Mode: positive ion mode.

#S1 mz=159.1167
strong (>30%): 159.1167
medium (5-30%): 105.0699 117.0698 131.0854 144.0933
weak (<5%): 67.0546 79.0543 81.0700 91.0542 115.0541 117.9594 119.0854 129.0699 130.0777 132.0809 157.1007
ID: Composition C12H15+; not identified further. (p = 1.00). Retention time: 272 s.
Peaks:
m/z 67.0546 C5H7+ (C7H8 lost)
m/z 79.0543 C6H7+ (C6H8 lost)
m/z 81.0700 C6H9+ (C6H6 lost)
m/z 91.0542 C7H7+ (C5H8 lost)
m/z 105.0699 C8H9+ (C4H6 lost)
m/z 115.0541 C9H7+ (C3H8 lost)
m/z 117.0698 C9H9+ (C3H6 lost)
m/z 119.0854 C9H11+ (C3H4 lost)
m/z 129.0699 C10H9+ (C2H6 lost)
m/z 131.0854 C10H11+ (C2H4 lost)
m/z 144.0933 C11H12+•
m/z 159.1167 C12H15+ (precursor)

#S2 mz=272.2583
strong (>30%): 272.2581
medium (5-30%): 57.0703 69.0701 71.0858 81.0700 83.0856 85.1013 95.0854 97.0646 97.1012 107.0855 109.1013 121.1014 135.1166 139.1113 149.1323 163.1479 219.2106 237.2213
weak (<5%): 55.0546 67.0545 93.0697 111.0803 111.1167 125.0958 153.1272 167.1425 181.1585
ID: Composition C16H34NO2+; not identified further. Class: Fatty Acyls. (p = 1.00). Retention time: 273 s.
Peaks:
m/z 55.0546 C4H7+
m/z 57.0703 C4H9+
m/z 67.0545 C5H7+
m/z 69.0701 C5H9+
m/z 71.0858 C5H11+
m/z 81.0700 C6H9+ (C10H25NO2 lost)
m/z 83.0856 C6H11+ (C10H23NO2 lost)
m/z 85.1013 C6H13+ (C10H21NO2 lost)
m/z 93.0697 C7H9+ (C9H25NO2 lost)
m/z 95.0854 C7H11+ (C9H23NO2 lost)
m/z 97.0646 C6H9O+ (C10H25NO lost)
m/z 97.1012 C7H13+ (C9H21NO2 lost)
m/z 107.0855 C8H11+ (C8H23NO2 lost)
m/z 109.1013 C8H13+ (C8H21NO2 lost)
m/z 111.0803 C7H11O+ (C9H23NO lost)
m/z 111.1167 C8H15+ (C8H19NO2 lost)
m/z 121.1014 C9H13+ (C7H21NO2 lost)
m/z 125.0958 C8H13O+ (C8H21NO lost)
m/z 135.1166 C10H15+ (C6H19NO2 lost)
m/z 139.1113 C9H15O+ (C7H19NO lost)
m/z 149.1323 C11H17+ (C5H17NO2 lost)
m/z 219.2106 C16H27+ (2 H2O + NH3 lost)
m/z 237.2213 C16H29O+ (H2O + NH3 lost)
m/z 272.2581 C16H34NO2+ (precursor)

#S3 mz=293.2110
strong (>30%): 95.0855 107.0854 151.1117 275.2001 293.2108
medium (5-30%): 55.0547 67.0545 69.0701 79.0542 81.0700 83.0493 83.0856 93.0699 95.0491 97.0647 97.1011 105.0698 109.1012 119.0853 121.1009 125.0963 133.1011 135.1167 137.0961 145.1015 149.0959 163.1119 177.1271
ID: Composition C18H29O3+; not identified further. Class: Fatty Acyls. (p = 1.00). Retention time: 274 s.
Peaks:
m/z 55.0547 C4H7+
m/z 67.0545 C5H7+
m/z 69.0701 C5H9+
m/z 79.0542 C6H7+
m/z 81.0700 C6H9+
m/z 83.0493 C5H7O+
m/z 83.0856 C6H11+
m/z 93.0699 C7H9+
m/z 95.0491 C6H7O+ (C12H22O2 lost)
m/z 95.0855 C7H11+ (C11H18O3 lost)
m/z 97.0647 C6H9O+ (C12H20O2 lost)
m/z 97.1011 C7H13+ (C11H16O3 lost)
m/z 105.0698 C8H9+ (C10H20O3 lost)
m/z 107.0854 C8H11+ (C10H18O3 lost)
m/z 109.1012 C8H13+ (C10H16O3 lost)
m/z 119.0853 C9H11+ (C9H18O3 lost)
m/z 121.1009 C9H13+ (C9H16O3 lost)
m/z 125.0963 C8H13O+ (C10H16O2 lost)
m/z 133.1011 C10H13+ (C8H16O3 lost)
m/z 135.1167 C10H15+ (C8H14O3 lost)
m/z 137.0961 C9H13O+ (C9H16O2 lost)
m/z 145.1015 C11H13+ (C7H16O3 lost)
m/z 149.0959 C10H13O+ (C8H16O2 lost)
m/z 151.1117 C10H15O+ (C8H14O2 lost)
m/z 163.1119 C11H15O+ (C7H14O2 lost)
m/z 177.1271 C12H17O+ (C6H12O2 lost)
m/z 275.2001 C18H27O2+ (H2O lost)
m/z 293.2108 C18H29O3+ (precursor)

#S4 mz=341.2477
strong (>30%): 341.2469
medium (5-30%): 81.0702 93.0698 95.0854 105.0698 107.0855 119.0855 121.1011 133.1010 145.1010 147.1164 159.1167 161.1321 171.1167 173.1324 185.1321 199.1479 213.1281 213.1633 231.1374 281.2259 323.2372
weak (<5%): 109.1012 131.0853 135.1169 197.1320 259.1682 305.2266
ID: Composition C23H33O2+; not identified further. Class: Steroids and steroid derivatives. May be an in-source fragment. (p = 1.00). Retention time: 275 s.
Peaks:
m/z 81.0702 C6H9+
m/z 93.0698 C7H9+
m/z 95.0854 C7H11+
m/z 105.0698 C8H9+
m/z 107.0855 C8H11+
m/z 109.1012 C8H13+
m/z 119.0855 C9H11+
m/z 121.1011 C9H13+
m/z 131.0853 C10H11+
m/z 133.1010 C10H13+
m/z 135.1169 C10H15+
m/z 145.1010 C11H13+ (C12H20O2 lost)
m/z 147.1164 C11H15+ (C12H18O2 lost)
m/z 159.1167 C12H15+ (C11H18O2 lost)
m/z 161.1321 C12H17+ (C11H16O2 lost)
m/z 171.1167 C13H15+ (C10H18O2 lost)
m/z 173.1324 C13H17+ (C10H16O2 lost)
m/z 185.1321 C14H17+ (C9H16O2 lost)
m/z 197.1320 C15H17+ (C8H16O2 lost)
m/z 199.1479 C15H19+ (C8H14O2 lost)
m/z 213.1281 C15H17O+ (C8H16O lost)
m/z 213.1633 C16H21+ (C7H12O2 lost)
m/z 231.1374 C15H19O2+ (C8H14 lost)
m/z 281.2259 C21H29+ (C2H4O2 lost)
m/z 305.2266 C23H29+ (2 H2O lost)
m/z 323.2372 C23H31O+ (H2O lost)
m/z 341.2469 C23H33O2+ (precursor)

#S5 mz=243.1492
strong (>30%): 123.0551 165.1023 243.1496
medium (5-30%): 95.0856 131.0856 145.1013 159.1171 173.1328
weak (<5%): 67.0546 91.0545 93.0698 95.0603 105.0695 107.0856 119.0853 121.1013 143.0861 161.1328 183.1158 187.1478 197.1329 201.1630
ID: Ion C15H19N2O+, likely [M+H]+ of C15H18N2O; structure open. (p = 0.97). Retention time: 276 s.
Ranked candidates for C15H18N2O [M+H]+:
36% 3-benzyl-6-(2-methylpropyl)-1H-pyrazin-2-one, CC(C)Cc1cnc(Cc2ccccc2)c(=O)[nH]1
3% 6-benzyl-3-(2-methylpropyl)-1H-pyrazin-2-one, CC(C)Cc1ncc(Cc2ccccc2)[nH]c1=O (in silico)
61% something else
Peaks:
m/z 67.0546 C5H7+ (C10H12N2O lost)
m/z 91.0545 C7H7+ (C8H12N2O lost)
m/z 93.0698 C7H9+ (C8H10N2O lost)
m/z 95.0603 C5H7N2+ (C10H12O lost)
m/z 95.0856 C7H11+ (C8H8N2O lost)
m/z 105.0695 C8H9+ (C7H10N2O lost)
m/z 107.0856 C8H11+ (C7H8N2O lost)
m/z 119.0853 C9H11+ (C6H8N2O lost)
m/z 121.1013 C9H13+ (C6H6N2O lost)
m/z 123.0551 C6H7N2O+ (C9H12 lost)
m/z 131.0856 C10H11+ (C5H8N2O lost)
m/z 143.0861 C11H11+ (C4H8N2O lost)
m/z 145.1013 C11H13+ (C4H6N2O lost)
m/z 159.1171 C12H15+ (C3H4N2O lost)
m/z 161.1328 C12H17+ (C3H2N2O lost)
m/z 165.1023 C9H13N2O+ (C6H6 lost)
m/z 173.1328 C13H17+ (C2H2N2O lost)
m/z 187.1478 C14H19+ (CN2O lost)
m/z 243.1496 C15H19N2O+ (precursor)

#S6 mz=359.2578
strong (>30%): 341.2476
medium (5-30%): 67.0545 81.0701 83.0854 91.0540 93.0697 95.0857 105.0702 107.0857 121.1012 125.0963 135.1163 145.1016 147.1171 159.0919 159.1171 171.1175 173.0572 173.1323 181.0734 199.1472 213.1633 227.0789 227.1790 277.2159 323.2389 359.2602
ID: Composition C23H35O3+; not identified further. May be an in-source fragment. (p = 0.99). Retention time: 277 s.
Peaks:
m/z 67.0545 C5H7+
m/z 81.0701 C6H9+
m/z 83.0854 C6H11+
m/z 91.0540 C7H7+
m/z 93.0697 C7H9+
m/z 95.0857 C7H11+
m/z 105.0702 C8H9+
m/z 107.0857 C8H11+
m/z 121.1012 C9H13+
m/z 125.0963 C8H13O+
m/z 135.1163 C10H15+
m/z 145.1016 C11H13+
m/z 147.1171 C11H15+
m/z 159.1171 C12H15+
m/z 171.1175 C13H15+ (C10H20O3 lost)
m/z 173.1323 C13H17+ (C10H18O3 lost)
m/z 199.1472 C15H19+ (C8H16O3 lost)
m/z 213.1633 C16H21+ (C7H14O3 lost)
m/z 227.1790 C17H23+ (C6H12O3 lost)
m/z 277.2159 C18H29O2+ (C5H6O lost)
m/z 341.2476 C23H33O2+ (H2O lost)
m/z 359.2602 C23H35O3+ (precursor)

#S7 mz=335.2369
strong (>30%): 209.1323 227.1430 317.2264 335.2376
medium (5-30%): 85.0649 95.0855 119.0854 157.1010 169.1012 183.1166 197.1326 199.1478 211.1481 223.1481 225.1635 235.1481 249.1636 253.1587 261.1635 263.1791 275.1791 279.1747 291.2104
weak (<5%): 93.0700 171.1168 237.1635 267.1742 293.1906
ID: Tentative composition C24H31O+. (p = 0.85). Retention time: 277 s.
Peaks:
m/z 85.0649 C5H9O+
m/z 93.0700 C7H9+
m/z 95.0855 C7H11+
m/z 119.0854 C9H11+
m/z 157.1010 C12H13+ (C12H18O lost)
m/z 169.1012 C13H13+ (C11H18O lost)
m/z 171.1168 C13H15+ (C11H16O lost)
m/z 183.1166 C14H15+ (C10H16O lost)
m/z 197.1326 C15H17+ (C9H14O lost)
m/z 199.1478 C15H19+ (C9H12O lost)
m/z 209.1323 C16H17+ (C8H14O lost)
m/z 211.1481 C16H19+ (C8H12O lost)
m/z 223.1481 C17H19+ (C7H12O lost)
m/z 225.1635 C17H21+ (C7H10O lost)
m/z 227.1430 C16H19O+ (C8H12 lost)
m/z 235.1481 C18H19+ (C6H12O lost)
m/z 237.1635 C18H21+ (C6H10O lost)
m/z 249.1636 C19H21+ (C5H10O lost)
m/z 253.1587 C18H21O+ (C6H10 lost)
m/z 261.1635 C20H21+ (C4H10O lost)
m/z 263.1791 C20H23+ (C4H8O lost)
m/z 267.1742 C19H23O+ (C5H8 lost)
m/z 275.1791 C21H23+ (C3H8O lost)
m/z 279.1747 C20H23O+ (C4H8 lost)
m/z 291.2104 C22H27+ (C2H4O lost)
m/z 293.1906 C21H25O+ (C3H6 lost)
m/z 317.2264 C24H29+ (H2O lost)
m/z 335.2376 C24H31O+ (precursor)

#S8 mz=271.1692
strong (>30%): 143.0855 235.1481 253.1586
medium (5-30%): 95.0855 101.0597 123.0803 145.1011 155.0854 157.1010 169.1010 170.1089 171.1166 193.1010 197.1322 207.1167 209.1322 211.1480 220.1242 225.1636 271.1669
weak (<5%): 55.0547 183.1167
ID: Composition C18H23O2+; not identified further. (p = 0.99). Retention time: 278 s.
Peaks:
m/z 55.0547 C4H7+
m/z 95.0855 C7H11+ (C11H12O2 lost)
m/z 101.0597 C5H9O2+ (C13H14 lost)
m/z 123.0803 C8H11O+ (C10H12O lost)
m/z 143.0855 C11H11+ (C7H12O2 lost)
m/z 145.1011 C11H13+ (C7H10O2 lost)
m/z 155.0854 C12H11+ (C6H12O2 lost)
m/z 157.1010 C12H13+ (C6H10O2 lost)
m/z 169.1010 C13H13+ (C5H10O2 lost)
m/z 170.1089 C13H14+•
m/z 171.1166 C13H15+ (C5H8O2 lost)
m/z 183.1167 C14H15+ (C4H8O2 lost)
m/z 193.1010 C15H13+ (C3H10O2 lost)
m/z 197.1322 C15H17+ (C3H6O2 lost)
m/z 207.1167 C16H15+ (C2H8O2 lost)
m/z 209.1322 C16H17+ (C2H6O2 lost)
m/z 211.1480 C16H19+ (C2H4O2 lost)
m/z 225.1636 C17H21+ (CH2O2 lost)
m/z 235.1481 C18H19+ (2 H2O lost)
m/z 253.1586 C18H21O+ (H2O lost)
m/z 271.1669 C18H23O2+ (precursor)

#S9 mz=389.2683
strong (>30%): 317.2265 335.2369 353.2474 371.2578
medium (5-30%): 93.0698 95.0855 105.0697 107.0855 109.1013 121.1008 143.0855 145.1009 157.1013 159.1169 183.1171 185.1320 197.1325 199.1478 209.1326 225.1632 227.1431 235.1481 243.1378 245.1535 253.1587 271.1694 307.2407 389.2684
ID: Composition C24H37O4+; not identified further. Class: Steroids and steroid derivatives. (p = 1.00). Retention time: 279 s.
Peaks:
m/z 93.0698 C7H9+
m/z 95.0855 C7H11+
m/z 105.0697 C8H9+
m/z 107.0855 C8H11+
m/z 109.1013 C8H13+
m/z 121.1008 C9H13+
m/z 143.0855 C11H11+
m/z 145.1009 C11H13+
m/z 157.1013 C12H13+
m/z 159.1169 C12H15+
m/z 183.1171 C14H15+
m/z 185.1320 C14H17+
m/z 197.1325 C15H17+ (C9H20O4 lost)
m/z 199.1478 C15H19+ (C9H18O4 lost)
m/z 209.1326 C16H17+ (C8H20O4 lost)
m/z 225.1632 C17H21+ (C7H16O4 lost)
m/z 227.1431 C16H19O+ (C8H18O3 lost)
m/z 243.1378 C16H19O2+ (C8H18O2 lost)
m/z 245.1535 C16H21O2+ (C8H16O2 lost)
m/z 271.1694 C18H23O2+ (C6H14O2 lost)
m/z 317.2265 C24H29+ (H8O4 lost)
m/z 335.2369 C24H31O+ (3 H2O lost)
m/z 353.2474 C24H33O2+ (2 H2O lost)
m/z 371.2578 C24H35O3+ (H2O lost)
m/z 389.2684 C24H37O4+ (precursor)

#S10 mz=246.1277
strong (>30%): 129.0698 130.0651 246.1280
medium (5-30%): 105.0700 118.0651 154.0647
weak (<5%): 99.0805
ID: Composition C18H16N+; not identified further. (p = 1.00). Retention time: 280 s.
Peaks:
m/z 105.0700 C8H9+ (C10H7N lost)
m/z 118.0651 C8H8N+ (C10H8 lost)
m/z 129.0698 C10H9+ (C8H7N lost)
m/z 130.0651 C9H8N+ (C9H8 lost)
m/z 154.0647 C11H8N+ (C7H8 lost)
m/z 246.1280 C18H16N+ (precursor)

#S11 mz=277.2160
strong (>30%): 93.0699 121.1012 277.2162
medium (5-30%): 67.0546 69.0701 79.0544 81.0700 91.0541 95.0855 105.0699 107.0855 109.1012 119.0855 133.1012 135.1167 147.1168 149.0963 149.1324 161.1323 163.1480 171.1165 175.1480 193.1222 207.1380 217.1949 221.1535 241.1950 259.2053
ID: Composition C18H29O2+; not identified further. (p = 1.00). Retention time: 283 s.
Peaks:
m/z 67.0546 C5H7+
m/z 69.0701 C5H9+
m/z 79.0544 C6H7+ (C12H22O2 lost)
m/z 81.0700 C6H9+ (C12H20O2 lost)
m/z 91.0541 C7H7+ (C11H22O2 lost)
m/z 93.0699 C7H9+ (C11H20O2 lost)
m/z 95.0855 C7H11+ (C11H18O2 lost)
m/z 105.0699 C8H9+ (C10H20O2 lost)
m/z 107.0855 C8H11+ (C10H18O2 lost)
m/z 109.1012 C8H13+ (C10H16O2 lost)
m/z 119.0855 C9H11+ (C9H18O2 lost)
m/z 121.1012 C9H13+ (C9H16O2 lost)
m/z 133.1012 C10H13+ (C8H16O2 lost)
m/z 135.1167 C10H15+ (C8H14O2 lost)
m/z 147.1168 C11H15+ (C7H14O2 lost)
m/z 149.0963 C10H13O+ (C8H16O lost)
m/z 149.1324 C11H17+ (C7H12O2 lost)
m/z 161.1323 C12H17+ (C6H12O2 lost)
m/z 163.1480 C12H19+ (C6H10O2 lost)
m/z 175.1480 C13H19+ (C5H10O2 lost)
m/z 193.1222 C12H17O2+ (C6H12 lost)
m/z 207.1380 C13H19O2+ (C5H10 lost)
m/z 217.1949 C16H25+ (C2H4O2 lost)
m/z 221.1535 C14H21O2+ (C4H8 lost)
m/z 241.1950 C18H25+ (2 H2O lost)
m/z 259.2053 C18H27O+ (H2O lost)
m/z 277.2162 C18H29O2+ (precursor)

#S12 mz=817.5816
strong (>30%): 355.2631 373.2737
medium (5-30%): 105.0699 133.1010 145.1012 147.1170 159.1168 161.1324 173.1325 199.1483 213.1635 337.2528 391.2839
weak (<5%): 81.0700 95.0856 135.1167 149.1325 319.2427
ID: Composition C48H81O10+; not identified further. Class: Steroids and steroid derivatives. (p = 1.00). Retention time: 283 s.
Ranked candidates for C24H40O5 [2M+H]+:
30% Muricholic acid, CC(CCC(=O)O)C1CCC2C3C(O)C(O)C4CC(O)CCC4(C)C3CCC12C
70% something else
Peaks:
m/z 81.0700 C6H9+
m/z 95.0856 C7H11+
m/z 105.0699 C8H9+
m/z 133.1010 C10H13+
m/z 135.1167 C10H15+
m/z 145.1012 C11H13+
m/z 147.1170 C11H15+
m/z 149.1325 C11H17+
m/z 159.1168 C12H15+
m/z 161.1324 C12H17+
m/z 173.1325 C13H17+
m/z 199.1483 C15H19+
m/z 213.1635 C16H21+
m/z 319.2427 C24H31+
m/z 337.2528 C24H33O+
m/z 355.2631 C24H35O2+
m/z 373.2737 C24H37O3+
m/z 391.2839 C24H39O4+

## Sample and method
Source given for the study: environmental samples
MS platform: Q Exactive
Sample: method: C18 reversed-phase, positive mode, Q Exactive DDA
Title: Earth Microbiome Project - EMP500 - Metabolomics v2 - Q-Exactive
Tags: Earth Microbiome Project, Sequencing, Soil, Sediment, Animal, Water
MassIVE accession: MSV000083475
